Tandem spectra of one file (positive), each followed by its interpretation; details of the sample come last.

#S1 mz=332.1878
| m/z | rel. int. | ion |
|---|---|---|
| 144.0832 | 82 |  |
| 188.0721 | 240 | C11H10NO2+ |
| 189.0785 | 195 | C11H11NO2+• |
| 200.0732 | 71 |  |
| 202.0876 | 109 | C12H12NO2+ |
| 204.0677 | 108 | C11H10NO3+ |
| 259.0883 | 56 |  |
| 287.0835 | 63 |  |
| 314.1759 | 97 | C19H24NO3+ (loss of H2O) |
| 332.1875 | 999 | precursor |
Call: Ion formula C19H26NO4+; adduct and structure open. Observed at 518 s.

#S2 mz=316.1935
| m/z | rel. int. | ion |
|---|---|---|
| 172.0772 | 164 | C11H10NO+ |
| 173.0848 | 269 | C11H11NO+• |
| 184.0769 | 300 | C12H10NO+ |
| 186.0925 | 470 | C12H12NO+ |
| 198.0923 | 268 | C13H12NO+ |
| 202.0873 | 196 | C12H12NO2+ |
| 210.0926 | 536 |  |
| 298.1816 | 997 | C19H24NO2+ (loss of H2O) |
| 299.1855 | 217 |  |
| 316.1921 | 999 | precursor |
Call: Ion C19H26NO3+; neutral C19H25NO3, RDBE 8; structure open. Observed at 529 s.

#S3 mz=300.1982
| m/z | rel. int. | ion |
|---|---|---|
| 173.0846 | 254 | C11H11NO+• |
| 174.0917 | 290 | C11H12NO+ |
| 181.0141 | 40 |  |
| 186.0927 | 51 | C12H12NO+ |
| 197.0846 | 74 | C13H11NO+• |
| 198.0915 | 55 | C13H12NO+ |
| 282.1862 | 210 | C19H24NO+ (loss of H2O) |
| 283.1913 | 49 |  |
| 284.2014 | 72 |  |
| 300.1969 | 999 | precursor |
Call: C19H26NO2+; most likely C19H25NO2 as [M+H]+. No structure assigned. Likely class: Quinolines and derivatives. Observed at 528 s.
Chance of each structure for C19H25NO2 [M+H]+: CCCCCCC=CCc1c(C)c(O)c2ccccc2[n+]1[O-] 0.15 | 2-[(E)-1-hydroxynon-2-enyl]-3-methyl-1H-quinolin-4-one, CCCCCCC=CC(O)c1[nH]c2ccccc2c(=O)c1C 0.06 | CCCCCCC1OC1Cc1[nH]c2ccccc2c(=O)c1C (in silico) 0.03 | CCCCCCCC(=O)Cc1[nH]c2ccccc2c(=O)c1C (in silico) 0.03 | something else 0.73

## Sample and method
Source: Burkholderia thailandensis
Instrument: impact II
Material: bacterial culture extract
MassIVE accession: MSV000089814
